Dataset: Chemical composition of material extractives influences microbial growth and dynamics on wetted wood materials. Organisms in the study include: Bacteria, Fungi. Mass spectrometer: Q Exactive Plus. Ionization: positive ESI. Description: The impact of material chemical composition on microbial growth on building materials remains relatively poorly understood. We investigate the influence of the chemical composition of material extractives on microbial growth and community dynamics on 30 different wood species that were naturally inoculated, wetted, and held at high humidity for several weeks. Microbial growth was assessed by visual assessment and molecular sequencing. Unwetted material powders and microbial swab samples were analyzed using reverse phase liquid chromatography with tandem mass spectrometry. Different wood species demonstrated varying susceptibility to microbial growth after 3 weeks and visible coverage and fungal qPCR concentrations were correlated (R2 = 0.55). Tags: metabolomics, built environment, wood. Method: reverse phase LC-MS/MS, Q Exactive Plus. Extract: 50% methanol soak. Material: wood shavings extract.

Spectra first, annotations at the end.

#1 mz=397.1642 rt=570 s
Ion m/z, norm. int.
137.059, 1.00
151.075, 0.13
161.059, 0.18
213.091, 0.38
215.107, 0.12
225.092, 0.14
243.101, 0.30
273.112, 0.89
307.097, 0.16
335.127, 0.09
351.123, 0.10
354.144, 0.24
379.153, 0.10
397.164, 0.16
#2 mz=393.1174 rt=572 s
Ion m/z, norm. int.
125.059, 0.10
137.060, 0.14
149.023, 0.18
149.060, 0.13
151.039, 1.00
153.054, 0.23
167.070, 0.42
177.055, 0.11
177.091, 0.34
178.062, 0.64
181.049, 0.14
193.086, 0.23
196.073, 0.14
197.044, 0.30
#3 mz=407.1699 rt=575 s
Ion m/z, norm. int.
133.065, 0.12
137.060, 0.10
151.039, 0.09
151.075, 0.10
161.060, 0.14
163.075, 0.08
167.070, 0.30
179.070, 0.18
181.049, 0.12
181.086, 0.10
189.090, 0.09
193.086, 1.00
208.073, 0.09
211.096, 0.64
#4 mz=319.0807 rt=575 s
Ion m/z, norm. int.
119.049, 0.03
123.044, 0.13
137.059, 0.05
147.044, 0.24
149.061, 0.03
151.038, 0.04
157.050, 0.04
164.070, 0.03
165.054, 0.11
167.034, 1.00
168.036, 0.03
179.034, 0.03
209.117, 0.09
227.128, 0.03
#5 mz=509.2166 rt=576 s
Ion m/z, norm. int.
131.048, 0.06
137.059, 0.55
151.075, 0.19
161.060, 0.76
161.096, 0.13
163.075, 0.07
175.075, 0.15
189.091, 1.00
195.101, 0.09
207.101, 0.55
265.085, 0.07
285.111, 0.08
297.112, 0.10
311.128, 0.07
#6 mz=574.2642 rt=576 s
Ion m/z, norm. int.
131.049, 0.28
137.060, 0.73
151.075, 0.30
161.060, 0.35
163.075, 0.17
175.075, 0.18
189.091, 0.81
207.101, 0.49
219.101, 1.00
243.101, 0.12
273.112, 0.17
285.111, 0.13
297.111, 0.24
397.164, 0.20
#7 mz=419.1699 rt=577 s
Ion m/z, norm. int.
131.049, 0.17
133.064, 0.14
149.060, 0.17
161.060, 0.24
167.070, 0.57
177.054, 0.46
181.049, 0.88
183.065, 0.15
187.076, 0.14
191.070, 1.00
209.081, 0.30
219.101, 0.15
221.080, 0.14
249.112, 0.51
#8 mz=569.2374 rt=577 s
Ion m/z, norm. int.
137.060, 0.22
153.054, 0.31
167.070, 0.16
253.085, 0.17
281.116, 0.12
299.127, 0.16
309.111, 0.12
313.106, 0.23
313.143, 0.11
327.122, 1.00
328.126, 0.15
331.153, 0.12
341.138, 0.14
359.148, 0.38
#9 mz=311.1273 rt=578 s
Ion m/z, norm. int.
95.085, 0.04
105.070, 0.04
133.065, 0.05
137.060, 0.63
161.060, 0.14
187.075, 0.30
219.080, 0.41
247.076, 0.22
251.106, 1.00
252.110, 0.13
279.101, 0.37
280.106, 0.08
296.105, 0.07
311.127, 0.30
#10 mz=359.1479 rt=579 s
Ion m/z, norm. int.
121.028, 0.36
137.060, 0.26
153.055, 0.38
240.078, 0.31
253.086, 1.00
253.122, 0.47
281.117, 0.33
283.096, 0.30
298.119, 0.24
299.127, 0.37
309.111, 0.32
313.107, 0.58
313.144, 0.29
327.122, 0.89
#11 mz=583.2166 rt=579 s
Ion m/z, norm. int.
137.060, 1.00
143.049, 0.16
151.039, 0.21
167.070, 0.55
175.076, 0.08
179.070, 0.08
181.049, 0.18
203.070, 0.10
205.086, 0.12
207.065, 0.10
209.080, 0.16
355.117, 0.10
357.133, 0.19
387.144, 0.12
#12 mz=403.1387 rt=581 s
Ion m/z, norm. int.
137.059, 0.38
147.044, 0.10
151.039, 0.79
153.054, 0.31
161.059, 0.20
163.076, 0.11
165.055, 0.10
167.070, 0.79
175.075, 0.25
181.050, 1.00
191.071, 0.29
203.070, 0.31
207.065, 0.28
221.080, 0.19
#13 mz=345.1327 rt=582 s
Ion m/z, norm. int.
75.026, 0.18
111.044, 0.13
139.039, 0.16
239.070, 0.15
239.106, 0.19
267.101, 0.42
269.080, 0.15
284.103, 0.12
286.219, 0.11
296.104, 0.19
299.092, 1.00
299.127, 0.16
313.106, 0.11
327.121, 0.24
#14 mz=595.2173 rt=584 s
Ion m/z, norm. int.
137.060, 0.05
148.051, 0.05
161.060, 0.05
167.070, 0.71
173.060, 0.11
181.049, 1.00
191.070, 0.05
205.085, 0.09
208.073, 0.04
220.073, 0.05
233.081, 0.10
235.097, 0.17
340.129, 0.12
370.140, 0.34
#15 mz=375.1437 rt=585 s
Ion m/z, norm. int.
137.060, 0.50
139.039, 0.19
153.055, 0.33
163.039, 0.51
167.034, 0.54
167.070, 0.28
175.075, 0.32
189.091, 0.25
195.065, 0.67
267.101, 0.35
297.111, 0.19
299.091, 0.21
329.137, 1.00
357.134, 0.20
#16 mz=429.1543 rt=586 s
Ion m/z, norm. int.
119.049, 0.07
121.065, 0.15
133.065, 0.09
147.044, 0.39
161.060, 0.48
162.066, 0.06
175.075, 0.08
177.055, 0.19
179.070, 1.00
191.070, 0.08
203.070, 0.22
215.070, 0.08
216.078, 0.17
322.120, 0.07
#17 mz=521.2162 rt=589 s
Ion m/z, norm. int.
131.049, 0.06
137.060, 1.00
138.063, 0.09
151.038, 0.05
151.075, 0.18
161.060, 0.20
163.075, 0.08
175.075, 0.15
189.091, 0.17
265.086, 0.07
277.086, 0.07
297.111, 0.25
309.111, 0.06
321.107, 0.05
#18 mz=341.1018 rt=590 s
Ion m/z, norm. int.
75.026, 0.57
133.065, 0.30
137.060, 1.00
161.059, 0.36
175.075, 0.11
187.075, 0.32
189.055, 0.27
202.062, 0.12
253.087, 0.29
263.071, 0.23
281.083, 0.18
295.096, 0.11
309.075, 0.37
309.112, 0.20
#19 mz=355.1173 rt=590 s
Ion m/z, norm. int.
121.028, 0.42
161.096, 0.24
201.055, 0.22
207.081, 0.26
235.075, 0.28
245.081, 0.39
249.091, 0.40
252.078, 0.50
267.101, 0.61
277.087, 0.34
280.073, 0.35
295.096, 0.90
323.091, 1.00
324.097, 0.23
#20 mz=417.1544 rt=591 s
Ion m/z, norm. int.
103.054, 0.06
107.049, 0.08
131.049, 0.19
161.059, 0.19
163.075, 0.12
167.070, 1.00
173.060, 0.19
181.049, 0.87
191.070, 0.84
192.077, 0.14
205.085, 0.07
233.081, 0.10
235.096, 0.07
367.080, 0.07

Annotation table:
1 (397.1642): Ion formula C23H25O6+; adduct and structure open.
Peak assignments: 137.059 C8H9O2+; 151.075 C9H11O2+; 161.059 C10H9O2+; 213.091 C14H13O2+; 215.107 C14H15O2+; 225.092 C15H13O2+; 243.101 C15H15O3+; 273.112 C16H17O4+; 307.097 C19H15O4+; 335.127 C21H19O4+; 351.123 C21H19O5+; 354.144 C21H22O5+•; 379.153 C23H23O5+; 397.164 C23H25O6+ precursor
2 (393.1174): Likely formula C19H20O9 ([M+H]+, ion C19H21O9+).
Peak assignments: 125.059 C7H9O2+; 137.060 C8H9O2+; 149.023 C8H5O3+; 149.060 C9H9O2+; 151.039 C8H7O3+; 153.054 C8H9O3+; 167.070 C9H11O3+; 177.055 C10H9O3+; 177.091 C11H13O2+; 178.062 C10H10O3+•; 181.049 C9H9O4+; 193.086 C11H13O3+; 196.073 C10H12O4+•; 197.044 C9H9O5+
3 (407.1699): Likely formula C21H26O8 ([M+H]+, ion C21H27O8+).
Peak assignments: 133.065 C9H9O+; 137.060 C8H9O2+; 151.039 C8H7O3+; 151.075 C9H11O2+; 161.060 C10H9O2+; 163.075 C10H11O2+; 167.070 C9H11O3+; 179.070 C10H11O3+; 181.049 C9H9O4+; 181.086 C10H13O3+; 189.090 C12H13O2+; 193.086 C11H13O3+; 211.096 C11H15O4+
4 (319.0807): Likely formula C16H14O7 ([M+H]+, ion C16H15O7+). Class: Flavonoids.
Peak assignments: 123.044 C7H7O2+; 137.059 C8H9O2+; 147.044 C9H7O2+; 157.050 C7H9O4+; 165.054 C9H9O3+; 167.034 C8H7O4+
Ranked candidates for C16H14O7 [M+H]+: O=Cc1c(O)cc(O)c2c1OC(c1ccc(O)c(O)c1)C(O)C2 0.20; O=Cc1c(O)cc2c(c1O)CC(O)C(c1ccc(O)c(O)c1)O2 0.18; Oc1ccc(C2Oc3cc4c(c(O)c3CC2O)OCO4)cc1O (in silico) 0.06; other 0.56
5 (509.2166): Ion formula C29H33O8+; adduct and structure open.
Peak assignments: 131.048 C9H7O+; 137.059 C8H9O2+; 151.075 C9H11O2+; 161.060 C10H9O2+; 161.096 C11H13O+; 163.075 C10H11O2+; 175.075 C11H11O2+; 189.091 C12H13O2+; 195.101 C11H15O3+; 207.101 C12H15O3+; 265.085 C17H13O3+; 285.111 C17H17O4+; 297.112 C18H17O4+; 311.128 C19H19O4+
6 (574.2642): Likely formula C30H36O10 ([M+NH4]+, ion C30H40NO10+).
Peak assignments: 131.049 C9H7O+; 137.060 C8H9O2+; 151.075 C9H11O2+; 161.060 C10H9O2+; 163.075 C10H11O2+; 175.075 C11H11O2+; 189.091 C12H13O2+; 207.101 C12H15O3+; 219.101 C13H15O3+; 243.101 C15H15O3+; 273.112 C16H17O4+; 285.111 C17H17O4+; 297.111 C18H17O4+; 397.164 C23H25O6+
Ranked candidates for C30H36O10 [M+NH4]+: COc1cc(C(O)C(CO)Oc2ccc(C3Oc4c(OC)cc(CCCO)cc4C3CO)cc2OC)ccc1O 0.20; other 0.80
7 (419.1699): Ion formula C22H27O8+; adduct and structure open.
Peak assignments: 131.049 C9H7O+; 133.064 C9H9O+; 149.060 C9H9O2+; 161.060 C10H9O2+; 167.070 C9H11O3+; 177.054 C10H9O3+; 181.049 C9H9O4+; 183.065 C9H11O4+; 187.076 C12H11O2+; 191.070 C11H11O3+; 209.081 C11H13O4+; 219.101 C13H15O3+; 221.080 C12H13O4+; 249.112 C14H17O4+
Ranked candidates: syringaresinol, COc1cc(C2OCC3C(c4cc(OC)c(O)c(OC)c4)OCC23)cc(OC)c1O as [M+H]+ 0.13; COc1cc(C(O)C(CO)Oc2c(OC)cc(C=CCO)cc2OC)cc(OC)c1O as [M+H-H2O]+ 0.04; COc1cc(C2OC(c3cc(OC)c(O)c(OC)c3)C(CO)C2CO)cc(OC)c1O as [M+H-H2O]+ 0.04; other 0.79
8 (569.2374): Ion formula C31H37O10+; adduct and structure open.
Peak assignments: 137.060 C8H9O2+; 153.054 C8H9O3+; 167.070 C9H11O3+; 253.085 C16H13O3+; 281.116 C18H17O3+; 299.127 C18H19O4+; 309.111 C19H17O4+; 313.106 C18H17O5+; 313.143 C19H21O4+; 327.122 C19H19O5+; 331.153 C19H23O5+; 341.138 C20H21O5+; 359.148 C20H23O6+
9 (311.1273): Ion formula C19H19O4+; adduct and structure open.
Peak assignments: 95.085 C7H11+; 105.070 C8H9+; 133.065 C9H9O+; 137.060 C8H9O2+; 161.060 C10H9O2+; 187.075 C12H11O2+; 219.080 C16H11O+; 247.076 C17H11O2+; 251.106 C17H15O2+; 279.101 C18H15O3+; 311.127 C19H19O4+ precursor
10 (359.1479): Ion formula C20H23O6+; adduct and structure open. Class: 2-arylbenzofuran flavonoids. Possibly an in-source product of 8.
Peak assignments: 121.028 C7H5O2+; 137.060 C8H9O2+; 153.055 C8H9O3+; 240.078 C15H12O3+•; 253.086 C16H13O3+; 253.122 C17H17O2+; 281.117 C18H17O3+; 283.096 C17H15O4+; 298.119 C18H18O4+•; 299.127 C18H19O4+; 309.111 C19H17O4+; 313.107 C18H17O5+; 313.144 C19H21O4+; 327.122 C19H19O5+
11 (583.2166): Ion formula C31H35O11+; adduct and structure open.
Peak assignments: 137.060 C8H9O2+; 143.049 C10H7O+; 151.039 C8H7O3+; 167.070 C9H11O3+; 175.076 C11H11O2+; 179.070 C10H11O3+; 181.049 C9H9O4+; 203.070 C12H11O3+; 205.086 C12H13O3+; 207.065 C11H11O4+; 209.080 C11H13O4+; 355.117 C20H19O6+; 357.133 C20H21O6+; 387.144 C21H23O7+
12 (403.1387): Ion formula C21H23O8+; adduct and structure open.
Peak assignments: 137.059 C8H9O2+; 147.044 C9H7O2+; 151.039 C8H7O3+; 153.054 C8H9O3+; 161.059 C10H9O2+; 163.076 C10H11O2+; 165.055 C9H9O3+; 167.070 C9H11O3+; 175.075 C11H11O2+; 181.050 C9H9O4+; 191.071 C11H11O3+; 203.070 C12H11O3+; 207.065 C11H11O4+; 221.080 C12H13O4+
13 (345.1327): Likely formula C19H20O6 ([M+H]+, ion C19H21O6+). Class: 2-arylbenzofuran flavonoids.
Peak assignments: 111.044 C6H7O2+; 139.039 C7H7O3+; 239.070 C15H11O3+; 239.106 C16H15O2+; 267.101 C17H15O3+; 269.080 C16H13O4+; 284.103 C17H16O4+•; 296.104 C18H16O4+•; 299.092 C17H15O5+; 299.127 C18H19O4+; 313.106 C18H17O5+; 327.121 C19H19O5+
Ranked candidates for C19H20O6 [M+H]+: COc1cc(-c2cc3cc(CCCO)cc(OC)c3o2)cc(O)c1O (in silico) 0.12; COc1cc(-c2oc3c(O)cc(CCCO)c(C)c3c2O)ccc1O 0.04; other 0.84
14 (595.2173): Ion formula C32H35O11+; adduct and structure open. Class: Furanoid lignans.
Peak assignments: 137.060 C8H9O2+; 161.060 C10H9O2+; 167.070 C9H11O3+; 173.060 C11H9O2+; 181.049 C9H9O4+; 191.070 C11H11O3+; 205.085 C12H13O3+; 233.081 C13H13O4+; 235.097 C13H15O4+; 340.129 C20H20O5+•; 370.140 C21H22O6+•
15 (375.1437): Likely formula C20H22O7 ([M+H]+, ion C20H23O7+).
Peak assignments: 137.060 C8H9O2+; 139.039 C7H7O3+; 153.055 C8H9O3+; 163.039 C9H7O3+; 167.034 C8H7O4+; 167.070 C9H11O3+; 175.075 C11H11O2+; 189.091 C12H13O2+; 195.065 C10H11O4+; 267.101 C17H15O3+; 297.111 C18H17O4+; 299.091 C17H15O5+; 329.137 C19H21O5+; 357.134 C20H21O6+
Ranked candidates for C20H22O7 [M+H]+: Nortrachelogenin, COc1cc(CC2COC(=O)C2(O)Cc2ccc(O)c(OC)c2)ccc1O 0.19; thujaplicatin, COc1cc(CC2COC(=O)C2Cc2cc(O)c(O)c(OC)c2)ccc1O 0.03; other 0.78
16 (429.1543): Best ion formula, uncertain: C23H25O8+.
Peak assignments: 119.049 C8H7O+; 121.065 C8H9O+; 133.065 C9H9O+; 147.044 C9H7O2+; 161.060 C10H9O2+; 175.075 C11H11O2+; 177.055 C10H9O3+; 179.070 C10H11O3+; 191.070 C11H11O3+; 203.070 C12H11O3+; 215.070 C13H11O3+; 216.078 C13H12O3+•
17 (521.2162): Ion formula C30H33O8+; adduct and structure open.
Peak assignments: 131.049 C9H7O+; 137.060 C8H9O2+; 151.038 C8H7O3+; 151.075 C9H11O2+; 161.060 C10H9O2+; 163.075 C10H11O2+; 175.075 C11H11O2+; 189.091 C12H13O2+; 265.086 C17H13O3+; 277.086 C18H13O3+; 297.111 C18H17O4+; 309.111 C19H17O4+
Ranked candidates: COc1cc(C(Oc2ccc(C=CCO)cc2OC)C(CO)Oc2ccc(C=CCO)cc2OC)ccc1O as [M+H-H2O]+ 0.21; COCC1c2cc(CC3C(=O)OCC3Cc3ccc(O)c(OC)c3)ccc2OC1c1ccc(O)c(OC)c1 as [M+H]+ 0.04; other 0.75
18 (341.1018): Ion formula C19H17O6+; adduct and structure open.
Peak assignments: 133.065 C9H9O+; 137.060 C8H9O2+; 161.059 C10H9O2+; 175.075 C11H11O2+; 187.075 C12H11O2+; 189.055 C11H9O3+; 202.062 C12H10O3+•; 253.087 C16H13O3+; 263.071 C17H11O3+; 295.096 C18H15O4+; 309.075 C18H13O5+
Ranked candidates for C19H18O7 [M+H-H2O]+: COc1cc(C2OC(=O)C3C(c4ccc(O)c(O)c4)OCC23)ccc1O 0.20; other 0.80
19 (355.1173): Ion formula C20H19O6+; adduct and structure open.
Peak assignments: 121.028 C7H5O2+; 161.096 C11H13O+; 201.055 C12H9O3+; 207.081 C15H11O+; 235.075 C16H11O2+; 245.081 C14H13O4+; 249.091 C17H13O2+; 252.078 C16H12O3+•; 267.101 C17H15O3+; 277.087 C18H13O3+; 280.073 C17H12O4+•; 295.096 C18H15O4+; 323.091 C19H15O5+
20 (417.1544): Ion formula C22H25O8+; adduct and structure open. Class: Furanoid lignans.
Peak assignments: 103.054 C8H7+; 107.049 C7H7O+; 131.049 C9H7O+; 161.059 C10H9O2+; 163.075 C10H11O2+; 167.070 C9H11O3+; 173.060 C11H9O2+; 181.049 C9H9O4+; 191.070 C11H11O3+; 192.077 C11H12O3+•; 205.085 C12H13O3+; 233.081 C13H13O4+; 235.096 C13H15O4+
